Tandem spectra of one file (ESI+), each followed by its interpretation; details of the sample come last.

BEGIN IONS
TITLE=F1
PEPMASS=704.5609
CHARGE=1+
313.275 72 C19H37O3+
392.294 43 C20H43NO4P+
436.284 4 C21H43NO6P+
439.205 3
495.269 12
551.332 10
563.541 19 C37H71O3+
607.393 9
663.457 14
704.560 100 C39H79NO7P+ (precursor)
END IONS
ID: C39H79NO7P+; most likely C39H78NO7P as [M+H]+. No structure assigned. Class: Glycerophospholipids. Estimated probability 0.97. It comes off at 7.6 min.

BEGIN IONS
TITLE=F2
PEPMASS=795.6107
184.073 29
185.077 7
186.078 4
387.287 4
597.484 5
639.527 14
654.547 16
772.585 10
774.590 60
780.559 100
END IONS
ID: Not annotated. It comes off at 6.5 min.

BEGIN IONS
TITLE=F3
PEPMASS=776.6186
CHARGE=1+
184.073 17 C5H15NO4P+
385.275 10 C25H37O3+
392.294 5 C20H43NO4P+
508.282 1
631.569 31 C41H75O4+
635.541 3 C36H76O6P+
733.517 2
766.578 7
772.595 25
776.615 100 C43H87NO8P+ (precursor)
END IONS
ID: Fragments are those of a phosphatidylcholine. Mass fits PC 35:0, C43H86NO8P, as [M+H]+. It comes off at 7.5 min.

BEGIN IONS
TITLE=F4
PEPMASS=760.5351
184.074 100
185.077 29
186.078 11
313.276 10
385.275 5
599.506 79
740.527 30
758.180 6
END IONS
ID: No confident match or formula. It comes off at 6.4 min.

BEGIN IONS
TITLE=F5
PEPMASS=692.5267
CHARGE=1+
239.245 2
279.270 7 C19H35O+
282.282 2
287.236 1
484.284 36
541.494 2
551.504 100 C35H67O4+
559.511 45
577.520 8
692.524 49 C37H75NO8P+ (precursor)
END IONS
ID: phosphatidylethanolamine; PE 32:0; C37H74NO8P; [M+H]+. It comes off at 6.7 min.

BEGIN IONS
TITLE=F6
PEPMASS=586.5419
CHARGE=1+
239.238 2
257.248 2
312.292 1
313.275 100 C19H37O3+
551.505 90 C35H67O4+ (H2O + NH3 lost)
569.515 6 C35H69O5+ (NH3 lost)
586.542 24 C35H72NO5+ (precursor)
END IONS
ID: Lipid: DG 16:0_16:0 (C35H68O5, [M+NH4]+). Branching and the place of the chain on the backbone are not determined. It comes off at 7.8 min.

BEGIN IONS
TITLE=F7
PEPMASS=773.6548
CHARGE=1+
184.074 26 C5H15NO4P+
339.291 5 C21H39O3+
385.276 1 C25H37O3+
631.569 2
632.572 23
649.521 1
667.533 2
684.557 6
771.211 1
773.654 100 C44H90N2O6P+ (precursor)
END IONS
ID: Level 3: SM 39:1;O2 | C44H89N2O6P | [M+H]+. Sum composition; the individual chains are not resolved. It comes off at 7.5 min.

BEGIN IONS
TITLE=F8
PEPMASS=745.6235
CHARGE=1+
184.074 37 C5H15NO4P+
361.276 11
364.262 7 C18H39NO4P+
484.286 1
583.510 4 C39H67O3+
604.540 2
710.598 2
724.532 27
727.615 1
745.624 100 C42H86N2O6P+ (precursor)
END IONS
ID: Fragments are those of a sphingomyelin. Mass fits SM 37:1;O2, C42H85N2O6P, as [M+H]+. Sum composition; the individual chains are not resolved. It comes off at 6.8 min.

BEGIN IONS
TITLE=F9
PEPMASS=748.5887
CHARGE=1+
184.073 24 C5H15NO4P+
337.276 11 C21H37O3+
339.292 4 C21H39O3+
364.263 2
385.274 4
390.278 4
577.521 2 C37H69O4+
585.526 4 C39H69O3+
726.546 21
748.586 100 C41H83NO8P+ (precursor)
END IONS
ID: PC 33:0, C41H82NO8P, [M+H]+; phosphatidylcholine by its class-specific fragments. It comes off at 6.8 min.

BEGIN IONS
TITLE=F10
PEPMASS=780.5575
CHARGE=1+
86.098 1
125.001 1
166.063 1
184.074 41 C5H15NO4P+
478.332 1
496.342 2 C24H51NO7P+
524.315 1
770.561 1
778.090 5
780.556 100 C44H79NO8P+ (precursor)
END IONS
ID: Fragments are those of a phosphatidylcholine. Mass fits PC 36:5, C44H78NO8P, as [M+H]+. Sum composition; the individual chains are not resolved. It comes off at 5.8 min.

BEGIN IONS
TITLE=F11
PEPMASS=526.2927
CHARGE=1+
143.080 2
145.101 2
252.266 1
293.234 3
311.241 3
327.210 1
385.273 39
465.224 3
508.285 100 C27H43NO6P+ (H2O lost)
526.294 28 C27H45NO7P+ (precursor)
END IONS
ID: Fragments are those of a lysophosphatidylethanolamine. Mass fits LPE 22:6, C27H44NO7P, as [M+H]+. It comes off at 7.2 min.

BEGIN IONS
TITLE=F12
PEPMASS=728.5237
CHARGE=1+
184.073 30 C5H15NO4P+
617.181 2
634.481 2 C34H69NO7P+ (C6H6O lost)
675.546 13
726.232 1
728.526 100 C40H75NO8P+ (precursor)
END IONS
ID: Lipid: PC 32:3 (C40H74NO8P, [M+H]+). It comes off at 5.2 min.

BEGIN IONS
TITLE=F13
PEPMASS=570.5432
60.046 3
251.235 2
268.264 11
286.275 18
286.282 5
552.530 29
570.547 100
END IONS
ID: Unassigned. It comes off at 7.2 min.

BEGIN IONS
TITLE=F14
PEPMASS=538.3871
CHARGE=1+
104.107 2 C5H14NO+
184.073 21 C5H15NO4P+
355.322 1 C22H43O3+
391.345 2
478.261 1
520.380 9 C27H55NO6P+ (H2O lost)
533.348 1
533.432 15
536.694 1
538.390 100 C27H57NO7P+ (precursor)
END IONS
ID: Level 3: LPC 19:0 | C27H56NO7P | [M+H]+. It comes off at 2.7 min.

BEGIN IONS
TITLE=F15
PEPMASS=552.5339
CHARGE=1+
252.270 8 C17H34N+
264.270 82 C18H34N+
270.279 2
282.280 12 C18H36NO+
504.515 4
516.516 13 C35H66NO+ (2 H2O lost)
532.840 1
534.526 100 C35H68NO2+ (H2O lost)
552.537 18 C35H70NO3+ (precursor)
END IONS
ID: Cer 18:1;O2/17:0, C35H69NO3, [M+H]+; ceramide by its class-specific fragments. It comes off at 7.1 min.

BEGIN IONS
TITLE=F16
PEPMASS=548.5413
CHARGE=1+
252.270 7 C17H34N+
264.270 74 C18H34N+
282.281 11 C18H36NO+
284.295 2
518.533 3 C35H68NO+ (CH2O lost)
530.530 10 C36H68NO+ (H2O lost)
546.815 1
548.542 100 C36H70NO2+ (precursor)
END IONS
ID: The ion is C36H70NO2+. Class: Sphingolipids. Estimated probability 1.00. It comes off at 7.4 min.

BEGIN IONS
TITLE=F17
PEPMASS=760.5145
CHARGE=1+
184.073 16
540.476 7
575.505 100 C37H67O4+
619.473 5 C34H68O7P+
664.471 8 C38H67NO6P+ (C2H8O4 lost)
701.564 12
702.564 6
716.527 2
723.544 32
760.516 63 C40H75NO10P+ (precursor)
END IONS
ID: PS 34:2, C40H74NO10P, [M+H]+; phosphatidylserine by its class-specific fragments. It comes off at 5.3 min.

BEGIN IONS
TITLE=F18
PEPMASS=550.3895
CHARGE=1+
184.073 22 C5H15NO4P+
195.036 18
487.277 8
508.340 3 C25H51NO7P+ (C3H6 lost)
526.381 11
526.435 5
532.381 7
546.353 21
548.368 9
550.388 100 C28H57NO7P+ (precursor)
END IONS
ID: [M+H]+ of LPC 20:1, C28H56NO7P (rule-based lipid annotation). It comes off at 2.6 min.

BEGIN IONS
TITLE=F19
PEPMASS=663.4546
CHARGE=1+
313.277 2
327.080 2
383.142 5 C22H24O4P+
439.205 15 C26H32O4P+
495.267 48 C30H40O4P+
551.330 51 C34H48O4P+
575.508 5
607.393 65 C38H56O4P+ (C4H8 lost)
610.187 3
663.455 100 C42H64O4P+ (precursor)
END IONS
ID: Neutral formula C42H63O4P ([M+H]+); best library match Tris(2,4-di-tert-butylphenyl)phosphate, SMILES CC(C)(C)c1ccc(OP(=O)(Oc2ccc(C(C)(C)C)cc2C(C)(C)C)Oc2ccc(C(C)(C)C)cc2C(C)(C)C)c(C(C)(C)C)c1. Belongs to Organic phosphoric acids and derivatives. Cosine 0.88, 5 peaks. It comes off at 7.5 min.

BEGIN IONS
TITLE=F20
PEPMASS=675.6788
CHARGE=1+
149.132 2
240.233 1
254.249 2
268.265 2
282.280 1
303.306 13 C22H39+
321.317 26 C22H41O+
337.282 3
338.343 100 C22H44NO+
675.678 41 C44H87N2O2+ (precursor)
END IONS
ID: The ion is C44H87N2O2+. Class: Fatty Acyls. Estimated probability 0.98. It comes off at 4.5 min.

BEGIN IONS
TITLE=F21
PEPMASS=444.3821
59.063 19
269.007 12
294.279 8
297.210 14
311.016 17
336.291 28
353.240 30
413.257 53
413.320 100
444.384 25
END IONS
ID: No confident match or formula. It comes off at 3.3 min.

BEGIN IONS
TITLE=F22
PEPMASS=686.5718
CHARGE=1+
313.253 12 C22H33O+
339.291 44 C21H39O3+
387.291 33 C25H39O3+
641.513 5 C41H69O5+ (C2H7N lost)
643.524 8
651.538 21 C43H71O4+ (H2O + NH3 lost)
666.474 5
666.518 6
669.549 57 C43H73O5+ (NH3 lost)
686.575 100 C43H76NO5+ (precursor)
END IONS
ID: Head-group and chain ions give diacylglycerol: DG 18:1_22:5, C43H72O5, [M+NH4]+. It comes off at 7.6 min.

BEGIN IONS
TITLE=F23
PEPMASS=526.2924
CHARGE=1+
145.103 9
147.121 7
177.117 2
229.181 11 C13H25O3+
337.273 17 C21H37O3+
385.274 100
526.295 9 C27H45NO7P+ (precursor)
END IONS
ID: [M+H]+ of LPE 22:6, C27H44NO7P (rule-based lipid annotation). It comes off at 5.7 min.

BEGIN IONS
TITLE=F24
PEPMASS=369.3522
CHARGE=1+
135.117 5 C10H15+
147.117 10 C11H15+
149.133 4 C11H17+
161.133 11 C12H17+
175.148 5 C13H19+
215.180 4 C16H23+
243.212 4 C18H27+
259.243 3 C19H31+
287.274 3 C21H35+ (C6H10 lost)
369.354 100 C27H45+ (precursor)
END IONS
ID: The ion is C27H45+. Class: Steroids and steroid derivatives. Estimated probability 1.00. It comes off at 6.0 min.

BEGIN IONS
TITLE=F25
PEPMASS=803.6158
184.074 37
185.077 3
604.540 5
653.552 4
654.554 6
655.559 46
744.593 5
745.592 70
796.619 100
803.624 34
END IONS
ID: Unassigned. It comes off at 7.0 min.

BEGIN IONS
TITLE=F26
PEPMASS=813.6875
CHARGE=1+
86.099 1
125.001 1
166.063 1
184.074 47 C5H15NO4P+
612.608 1
736.604 1
748.621 2
795.677 8 C47H92N2O5P+ (H2O lost)
811.114 5
813.685 100 C47H94N2O6P+ (precursor)
END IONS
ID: Lipid: SM 42:2;O2 (C47H93N2O6P, [M+H]+). It comes off at 7.7 min.

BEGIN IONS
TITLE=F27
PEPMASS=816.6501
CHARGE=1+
184.074 22 C5H15NO4P+
185.077 2
264.270 1
630.622 2 C42H80NO2+
751.571 2
758.573 3 C42H81NO8P+ (C4H10 lost)
792.677 5
798.675 3
810.607 19
816.660 100
END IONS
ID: phosphatidylcholine; PC 38:1; C46H90NO8P; [M+H]+. It comes off at 7.9 min.

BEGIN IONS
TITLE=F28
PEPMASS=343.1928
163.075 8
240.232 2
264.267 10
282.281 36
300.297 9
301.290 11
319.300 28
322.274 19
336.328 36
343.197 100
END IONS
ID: Not annotated. It comes off at 1.8 min.

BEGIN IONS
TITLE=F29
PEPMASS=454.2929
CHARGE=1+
165.090 6
271.155 39
313.275 100 C19H37O3+
319.287 43
336.324 6
367.195 6
397.296 37
408.250 6
414.324 28
454.295 34 C21H45NO7P+ (precursor)
END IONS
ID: Level 3: LPE 16:0 | C21H44NO7P | [M+H]+. Branching and the place of the chain on the backbone are not determined. It comes off at 1.6 min.

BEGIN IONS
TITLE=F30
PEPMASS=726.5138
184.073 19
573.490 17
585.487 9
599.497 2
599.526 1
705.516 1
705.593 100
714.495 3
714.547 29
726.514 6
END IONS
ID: Unassigned. It comes off at 6.1 min.

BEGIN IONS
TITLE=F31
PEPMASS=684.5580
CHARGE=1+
227.180 2
293.228 6 C22H29+
311.238 11 C22H31O+
339.291 87 C21H39O3+
385.276 18 C25H37O3+
638.610 3
649.522 14 C43H69O4+ (H2O + NH3 lost)
650.528 2
667.533 23 C43H71O5+ (NH3 lost)
684.560 100 C43H74NO5+ (precursor)
END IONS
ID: Fragments are those of a diacylglycerol. Mass fits DG 18:1_22:6, C43H70O5, as [M+NH4]+. Double-bond positions are not determined. It comes off at 7.5 min.

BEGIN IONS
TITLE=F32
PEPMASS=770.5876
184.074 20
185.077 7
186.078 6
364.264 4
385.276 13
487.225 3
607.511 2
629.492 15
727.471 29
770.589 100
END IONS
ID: Unassigned. It comes off at 6.5 min.

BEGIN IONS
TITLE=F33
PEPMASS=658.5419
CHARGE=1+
293.228 6 C22H29+
311.250 25
313.274 100 C19H37O3+
385.276 12 C25H37O3+
549.487 51 C35H65O4+
549.542 16 C40H69+
584.526 14
623.504 12 C41H67O4+ (H2O + NH3 lost)
641.514 37 C41H69O5+ (NH3 lost)
658.542 67 C41H72NO5+ (precursor)
END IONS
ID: Level 3: DG 16:0_22:6 | C41H68O5 | [M+NH4]+. Double-bond positions are not determined. It comes off at 7.5 min.

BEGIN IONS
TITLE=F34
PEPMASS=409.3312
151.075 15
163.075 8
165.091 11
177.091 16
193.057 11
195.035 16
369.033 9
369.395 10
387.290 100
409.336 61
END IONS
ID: No annotation. It comes off at 4.9 min.

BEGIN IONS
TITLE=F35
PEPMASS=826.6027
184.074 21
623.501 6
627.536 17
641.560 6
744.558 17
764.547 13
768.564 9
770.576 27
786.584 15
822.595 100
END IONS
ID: Unknown. It comes off at 6.0 min.

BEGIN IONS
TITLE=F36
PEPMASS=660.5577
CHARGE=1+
269.226 9 C20H29+
287.238 17 C20H31O+
313.275 18 C19H37O3+
339.291 90 C21H39O3+
361.274 19 C23H37O3+
387.290 10 C25H39O3+
615.497 13
625.520 23 C41H69O4+ (H2O + NH3 lost)
643.531 49 C41H71O5+ (NH3 lost)
660.558 100 C41H74NO5+ (precursor)
END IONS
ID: DG 38:5, C41H70O5, [M+NH4]+; diacylglycerol by its class-specific fragments. It comes off at 7.6 min.

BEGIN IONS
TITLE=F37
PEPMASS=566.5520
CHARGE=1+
252.270 8 C17H34N+
264.270 79 C18H34N+
282.281 14 C18H36NO+
284.296 2
518.531 5 C35H68NO+ (CH4O2 lost)
530.532 15 C36H68NO+ (2 H2O lost)
546.812 1
548.542 100 C36H70NO2+ (H2O lost)
566.554 21 C36H72NO3+ (precursor)
END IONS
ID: Head-group and chain ions give ceramide: Cer 18:1;O2/18:0, C36H71NO3, [M+H]+. It comes off at 7.4 min.

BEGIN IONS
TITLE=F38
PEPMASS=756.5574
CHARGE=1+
86.098 1
125.001 1
184.074 41 C5H15NO4P+
494.325 1
578.527 1
627.539 2 C41H71O4+
750.568 2
754.167 4
756.556 100 C42H79NO8P+ (precursor)
END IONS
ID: Fragments are those of a phosphatidylcholine. Mass fits PC 34:3, C42H78NO8P, as [M+H]+. It comes off at 5.8 min.

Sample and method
Species: Rattus norvegicus
Preparation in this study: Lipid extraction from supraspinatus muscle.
Time: 10 days after surgery
Material: supraspinatus muscle
Health: rotator cuff tear
Setting: right shoulder
Dataset: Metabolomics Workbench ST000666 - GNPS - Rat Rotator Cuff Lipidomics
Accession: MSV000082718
